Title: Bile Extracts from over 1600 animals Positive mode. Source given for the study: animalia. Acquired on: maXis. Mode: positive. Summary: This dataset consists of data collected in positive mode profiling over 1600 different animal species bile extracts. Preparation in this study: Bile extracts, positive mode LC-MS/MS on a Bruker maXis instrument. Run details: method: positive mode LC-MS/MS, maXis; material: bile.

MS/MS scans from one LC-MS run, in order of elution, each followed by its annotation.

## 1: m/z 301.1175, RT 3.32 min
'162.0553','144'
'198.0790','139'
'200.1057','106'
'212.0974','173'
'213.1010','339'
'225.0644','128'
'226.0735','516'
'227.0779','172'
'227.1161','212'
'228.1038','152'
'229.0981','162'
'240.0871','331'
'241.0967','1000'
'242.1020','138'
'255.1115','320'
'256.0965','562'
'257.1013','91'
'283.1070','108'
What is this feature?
The ion is C16H17N2O4+.
Peaks:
- m/z 162.0553 C9H8NO2+ loss of C7H9NO2
- m/z 198.0790 C12H10N2O+•
- m/z 200.1057 C13H14NO+ loss of C3H3NO3
- m/z 213.1010 C13H13N2O+ loss of C3H4O3
- m/z 225.0644 C13H9N2O2+ loss of C3H8O2
- m/z 226.0735 C13H10N2O2+•
- m/z 227.1161 C14H15N2O+ loss of C2H2O3
- m/z 229.0981 C13H13N2O2+ loss of C3H4O2
- m/z 240.0871 C14H12N2O2+•
- m/z 241.0967 C14H13N2O2+ loss of C2H4O2
- m/z 255.1115 C15H15N2O2+ loss of CH2O2
- m/z 256.0965 C15H14NO3+ loss of CH3NO
- m/z 283.1070 C16H15N2O3+ loss of H2O

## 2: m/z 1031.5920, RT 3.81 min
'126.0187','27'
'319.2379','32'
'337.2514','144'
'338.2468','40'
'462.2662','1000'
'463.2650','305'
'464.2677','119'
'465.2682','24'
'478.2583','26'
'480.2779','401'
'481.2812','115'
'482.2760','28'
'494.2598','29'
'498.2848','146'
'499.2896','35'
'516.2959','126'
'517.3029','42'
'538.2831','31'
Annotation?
The ion is C52H91N2O14S2+. Class: Steroids and steroid derivatives.
Candidates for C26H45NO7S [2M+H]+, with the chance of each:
- Taurocholic acid, CC(CCC(=O)NCCS(=O)(=O)O)C1CCC2C3C(O)CC4CC(O)CCC4(C)C3CC(O)C12C 30%
- CC1CC(O)CC2CC(O)C3C(CC(O)C4(C)C(C(C)CCC(=O)NCCS(=O)(=O)O)CCC34)C12 3%
- not listed 67%

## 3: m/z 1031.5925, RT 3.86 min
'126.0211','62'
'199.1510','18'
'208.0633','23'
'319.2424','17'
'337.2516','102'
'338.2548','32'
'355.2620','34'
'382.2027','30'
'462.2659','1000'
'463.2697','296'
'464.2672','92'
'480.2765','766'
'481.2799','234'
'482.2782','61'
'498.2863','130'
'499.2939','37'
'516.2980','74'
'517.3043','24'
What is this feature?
The ion is C52H91N2O14S2+. Class: Steroids and steroid derivatives.
Peaks:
- m/z 126.0211 C2H8NO3S+
Candidates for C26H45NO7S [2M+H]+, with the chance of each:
- taurohyocholic acid, CC(CCC(=O)NCCS(=O)(=O)O)C1CCC2C3C(O)C(O)C4CC(O)CCC4(C)C3CCC12C 30%
- not listed 70%

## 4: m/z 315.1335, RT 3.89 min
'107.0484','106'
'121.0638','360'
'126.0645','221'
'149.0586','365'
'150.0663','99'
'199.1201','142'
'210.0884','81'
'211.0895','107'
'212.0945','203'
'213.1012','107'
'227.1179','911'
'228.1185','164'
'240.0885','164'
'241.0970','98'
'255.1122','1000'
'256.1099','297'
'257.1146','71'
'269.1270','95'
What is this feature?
The ion is C17H19N2O4+.
Peaks:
- m/z 107.0484 C7H7O+
- m/z 121.0638 C8H9O+ loss of C9H10N2O3
- m/z 149.0586 C9H9O2+ loss of C8H10N2O2
- m/z 212.0945 C13H12N2O+•
- m/z 213.1012 C13H13N2O+ loss of C4H6O3
- m/z 227.1179 C14H15N2O+ loss of C3H4O3
- m/z 240.0885 C14H12N2O2+•
- m/z 241.0970 C14H13N2O2+ loss of C3H6O2
- m/z 255.1122 C15H15N2O2+ loss of C2H4O2
- m/z 256.1099 C16H16O3+•
- m/z 269.1270 C16H17N2O2+ loss of CH2O2

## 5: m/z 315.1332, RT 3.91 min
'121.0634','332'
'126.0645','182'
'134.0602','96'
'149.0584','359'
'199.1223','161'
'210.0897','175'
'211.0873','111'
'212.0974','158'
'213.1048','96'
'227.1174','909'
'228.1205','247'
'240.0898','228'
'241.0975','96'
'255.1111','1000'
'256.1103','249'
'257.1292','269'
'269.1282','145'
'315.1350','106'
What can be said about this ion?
The ion is C17H19N2O4+.
Peaks:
- m/z 121.0634 C8H9O+ loss of C9H10N2O3
- m/z 134.0602 C8H8NO+ loss of C9H11NO3
- m/z 149.0584 C9H9O2+ loss of C8H10N2O2
- m/z 199.1223 C13H15N2+ loss of C4H4O4
- m/z 210.0897 C14H12NO+ loss of C3H7NO3
- m/z 211.0873 C13H11N2O+ loss of C4H8O3
- m/z 227.1174 C14H15N2O+ loss of C3H4O3
- m/z 240.0898 C14H12N2O2+•
- m/z 241.0975 C14H13N2O2+ loss of C3H6O2
- m/z 255.1111 C15H15N2O2+ loss of C2H4O2
- m/z 256.1103 C16H16O3+•
- m/z 257.1292 C15H17N2O2+ loss of C2H2O2
- m/z 269.1282 C16H17N2O2+ loss of CH2O2
- m/z 315.1350 C17H19N2O4+ (precursor)

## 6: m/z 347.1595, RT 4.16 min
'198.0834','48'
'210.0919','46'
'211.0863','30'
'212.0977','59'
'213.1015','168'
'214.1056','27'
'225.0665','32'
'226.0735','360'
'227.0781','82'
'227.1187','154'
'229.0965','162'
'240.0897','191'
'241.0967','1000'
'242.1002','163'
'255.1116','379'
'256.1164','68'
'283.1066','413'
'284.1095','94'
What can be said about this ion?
Ion C18H23N2O5+, likely [M+H]+ of C18H22N2O5; structure open.
Peaks:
- m/z 210.0919 C14H12NO+ loss of C4H11NO4
- m/z 213.1015 C13H13N2O+ loss of C5H10O4
- m/z 226.0735 C13H10N2O2+•
- m/z 227.1187 C14H15N2O+ loss of C4H8O4
- m/z 229.0965 C13H13N2O2+ loss of C5H10O3
- m/z 240.0897 C14H12N2O2+•
- m/z 241.0967 C14H13N2O2+ loss of C4H10O3
- m/z 255.1116 C15H15N2O2+ loss of C3H8O3
- m/z 283.1066 C16H15N2O3+ loss of C2H8O2

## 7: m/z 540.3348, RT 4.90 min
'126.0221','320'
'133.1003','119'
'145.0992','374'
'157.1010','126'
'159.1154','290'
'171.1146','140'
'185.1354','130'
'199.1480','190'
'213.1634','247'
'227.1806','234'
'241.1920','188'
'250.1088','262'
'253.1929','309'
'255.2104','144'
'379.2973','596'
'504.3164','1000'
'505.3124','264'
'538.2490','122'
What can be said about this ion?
The ion is C29H50NO6S+. Class: Steroids and steroid derivatives.
Peaks:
- m/z 126.0221 C2H8NO3S+
- m/z 133.1003 C10H13+
- m/z 157.1010 C12H13+
- m/z 159.1154 C12H15+
- m/z 185.1354 C11H21S+
- m/z 199.1480 C15H19+
- m/z 213.1634 C16H21+
- m/z 250.1088 C10H20NO4S+
- m/z 253.1929 C19H25+
- m/z 255.2104 C19H27+
- m/z 379.2973 C27H39O+ loss of C2H11NO5S
- m/z 504.3164 C29H46NO4S+ loss of 2 H2O

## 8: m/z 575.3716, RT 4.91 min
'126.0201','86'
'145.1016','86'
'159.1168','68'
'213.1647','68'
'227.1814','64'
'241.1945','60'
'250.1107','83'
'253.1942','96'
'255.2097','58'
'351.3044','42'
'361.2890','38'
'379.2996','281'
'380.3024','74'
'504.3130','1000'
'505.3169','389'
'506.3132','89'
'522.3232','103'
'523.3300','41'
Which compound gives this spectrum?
Ion C29H55N2O7S+, likely [M+NH4]+ of C29H51NO7S; structure open. Class: Steroids and steroid derivatives.
Peaks:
- m/z 145.1016 C11H13+
- m/z 159.1168 C12H15+
- m/z 213.1647 C16H21+
- m/z 227.1814 C14H27S+
- m/z 241.1945 C18H25+
- m/z 250.1107 C10H20NO4S+
- m/z 253.1942 C19H25+
- m/z 255.2097 C19H27+
- m/z 351.3044 C26H39+
- m/z 504.3130 C29H46NO4S+ loss of H9NO3
- m/z 506.3132 C25H48NO7S+ loss of C4H7N
- m/z 522.3232 C29H48NO5S+ loss of 2 H2O + NH3
Candidates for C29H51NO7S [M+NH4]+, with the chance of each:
- CC(CCCC(C)C1CCC2C3C(O)CC4CC(O)CCC4(C)C3CC(O)C12C)C(=O)NCCS(=O)(=O)O 47%
- not listed 53%

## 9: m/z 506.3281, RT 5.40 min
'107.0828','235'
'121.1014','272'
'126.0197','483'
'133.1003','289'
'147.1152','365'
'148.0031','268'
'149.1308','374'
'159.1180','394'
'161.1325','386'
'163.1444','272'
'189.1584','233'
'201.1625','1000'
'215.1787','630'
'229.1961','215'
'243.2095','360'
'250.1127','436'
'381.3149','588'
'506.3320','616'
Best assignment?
Ion C29H48NO4S+, likely [M+H-2H2O]+ of C29H51NO6S; structure open. Class: Steroids and steroid derivatives.
Peaks:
- m/z 121.1014 C9H13+
- m/z 133.1003 C10H13+
- m/z 161.1325 C12H17+
- m/z 201.1625 C15H21+
- m/z 215.1787 C16H23+
- m/z 229.1961 C17H25+
- m/z 243.2095 C18H27+
- m/z 381.3149 C27H41O+ loss of C2H7NO3S
- m/z 506.3320 C29H48NO4S+ (precursor)
Candidates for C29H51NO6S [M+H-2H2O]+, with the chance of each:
- 3alpha,7alpha-dihydroxy-5beta-cholestan-26-oyl taurine, CC(CCCC(C)C1CCC2C3C(O)CC4CC(O)CCC4(C)C3CCC12C)C(=O)NCCS(=O)(=O)O 48%
- not listed 52%

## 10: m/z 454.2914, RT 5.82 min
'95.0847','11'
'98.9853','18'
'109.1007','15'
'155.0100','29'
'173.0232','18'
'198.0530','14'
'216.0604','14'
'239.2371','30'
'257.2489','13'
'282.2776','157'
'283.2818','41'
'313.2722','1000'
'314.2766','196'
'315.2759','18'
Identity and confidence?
[M+H]+ of LPE 16:0, C21H44NO7P (rule-based lipid annotation).
Peaks:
- m/z 282.2776 C18H36NO+ loss of C3H9O6P
- m/z 313.2722 C19H37O3+ loss of C2H8NO4P

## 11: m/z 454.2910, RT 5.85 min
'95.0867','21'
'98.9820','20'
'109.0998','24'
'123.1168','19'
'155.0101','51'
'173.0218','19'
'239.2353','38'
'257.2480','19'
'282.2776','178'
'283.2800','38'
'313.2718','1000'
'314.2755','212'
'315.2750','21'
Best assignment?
lysophosphatidylethanolamine; LPE 16:0; C21H44NO7P; [M+H]+.
Peaks:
- m/z 155.0101 C3H8O5P+
- m/z 282.2776 C18H36NO+ loss of C3H9O6P
- m/z 313.2718 C19H37O3+ loss of C2H8NO4P

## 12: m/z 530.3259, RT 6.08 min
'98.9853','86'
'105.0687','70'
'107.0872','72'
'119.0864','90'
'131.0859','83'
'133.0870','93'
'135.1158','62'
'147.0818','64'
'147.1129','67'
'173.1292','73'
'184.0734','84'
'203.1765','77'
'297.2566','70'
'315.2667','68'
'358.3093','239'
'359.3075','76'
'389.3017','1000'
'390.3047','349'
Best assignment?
The ion is C27H49NO7P+. Class: Glycerophospholipids.
Peaks:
- m/z 105.0687 C8H9+
- m/z 119.0864 C9H11+
- m/z 131.0859 C10H11+
- m/z 135.1158 C10H15+
- m/z 184.0734 C5H15NO4P+
- m/z 297.2566 C22H33+
- m/z 315.2667 C22H35O+
- m/z 358.3093 C24H40NO+ loss of C3H9O6P
- m/z 389.3017 C25H41O3+ loss of C2H8NO4P

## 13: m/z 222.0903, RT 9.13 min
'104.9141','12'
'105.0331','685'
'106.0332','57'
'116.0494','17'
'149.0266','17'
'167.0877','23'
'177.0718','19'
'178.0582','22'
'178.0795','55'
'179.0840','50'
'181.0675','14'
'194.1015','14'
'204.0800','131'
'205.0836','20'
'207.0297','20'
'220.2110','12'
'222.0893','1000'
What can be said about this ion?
Ion C15H12NO+, likely [M+H]+ of C15H11NO; structure open.
Peaks:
- m/z 105.0331 C7H5O+ loss of C8H7N
- m/z 179.0840 C14H11+ loss of HNCO
- m/z 204.0800 C15H10N+ loss of H2O
- m/z 222.0893 C15H12NO+ (precursor)
Candidates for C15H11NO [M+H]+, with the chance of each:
- 2,5-Diphenyloxazole, c1ccc(-c2cnc(-c3ccccc3)o2)cc1 30%
- 3-phenylisochromen-1-imine, N=c1oc(-c2ccccc2)cc2ccccc12 7%
- 3-oxo-2,3-diphenylpropanenitrile, N#CC(C(=O)c1ccccc1)c1ccccc1 7%
- not listed 56%

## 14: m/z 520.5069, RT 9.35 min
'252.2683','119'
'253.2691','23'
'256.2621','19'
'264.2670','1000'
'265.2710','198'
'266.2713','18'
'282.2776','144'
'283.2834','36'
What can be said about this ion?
ceramide; Cer 18:1;O2/16:0; C34H67NO3; [M+H-H2O]+.
Peaks:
- m/z 252.2683 C17H34N+
- m/z 264.2670 C18H34N+
- m/z 282.2776 C18H36NO+

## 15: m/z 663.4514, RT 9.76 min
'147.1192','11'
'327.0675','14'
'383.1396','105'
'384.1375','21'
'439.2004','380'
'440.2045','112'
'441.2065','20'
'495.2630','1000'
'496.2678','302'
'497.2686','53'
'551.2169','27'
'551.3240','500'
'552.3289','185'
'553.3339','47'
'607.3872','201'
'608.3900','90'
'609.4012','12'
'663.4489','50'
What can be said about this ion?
C42H63O4P, seen as [M+H]+. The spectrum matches Tris(2,4-di-tert-butylphenyl)phosphate, CC(C)(C)c1ccc(OP(=O)(Oc2ccc(C(C)(C)C)cc2C(C)(C)C)Oc2ccc(C(C)(C)C)cc2C(C)(C)C)c(C(C)(C)C)c1 (MSI level 2). Belongs to Organic acids and derivatives / Organic phosphoric acids and derivatives.
Peaks:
- m/z 383.1396 C22H24O4P+
- m/z 439.2004 C26H32O4P+
- m/z 495.2630 C30H40O4P+ loss of C12H24
- m/z 607.3872 C38H56O4P+ loss of C4H8
- m/z 609.4012 C38H58O4P+ loss of C4H6
- m/z 663.4489 C42H64O4P+ (precursor)

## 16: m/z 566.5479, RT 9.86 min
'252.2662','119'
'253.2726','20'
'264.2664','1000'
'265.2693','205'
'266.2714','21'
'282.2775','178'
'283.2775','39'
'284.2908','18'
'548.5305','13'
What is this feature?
Lipid: Cer 18:1;O2/18:0 (C36H71NO3, [M+H]+). Double-bond positions are not determined.
Peaks:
- m/z 264.2664 C18H34N+
- m/z 282.2775 C18H36NO+

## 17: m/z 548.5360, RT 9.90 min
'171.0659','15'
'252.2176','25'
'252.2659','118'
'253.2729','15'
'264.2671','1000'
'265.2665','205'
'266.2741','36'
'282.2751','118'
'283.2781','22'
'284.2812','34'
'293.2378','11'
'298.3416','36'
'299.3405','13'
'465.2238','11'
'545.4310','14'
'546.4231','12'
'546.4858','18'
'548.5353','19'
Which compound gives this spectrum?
Fragments are those of a ceramide. Mass fits Cer 18:1;O2/18:0, C36H71NO3, as [M+H-H2O]+. Double-bond positions are not determined.
Peaks:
- m/z 264.2671 C18H34N+
- m/z 548.5353 C36H70NO2+ (precursor)

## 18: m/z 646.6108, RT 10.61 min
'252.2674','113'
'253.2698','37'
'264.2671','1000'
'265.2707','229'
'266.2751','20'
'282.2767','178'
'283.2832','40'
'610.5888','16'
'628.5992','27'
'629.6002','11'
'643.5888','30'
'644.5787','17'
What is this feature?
Fragments are those of a ceramide. Mass fits Cer 18:1;O2/24:2, C42H79NO3, as [M+H]+. Double-bond positions are not determined.
Peaks:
- m/z 252.2674 C17H34N+
- m/z 264.2671 C18H34N+
- m/z 282.2767 C18H36NO+

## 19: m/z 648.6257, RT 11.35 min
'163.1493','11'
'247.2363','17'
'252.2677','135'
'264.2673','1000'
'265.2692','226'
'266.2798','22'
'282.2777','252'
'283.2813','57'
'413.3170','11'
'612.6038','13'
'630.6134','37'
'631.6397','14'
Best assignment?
Fragments are those of a ceramide. Mass fits Cer 18:1;O2/24:1, C42H81NO3, as [M+H]+. Double-bond positions are not determined.
Peaks:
- m/z 252.2677 C17H34N+
- m/z 264.2673 C18H34N+
- m/z 282.2777 C18H36NO+
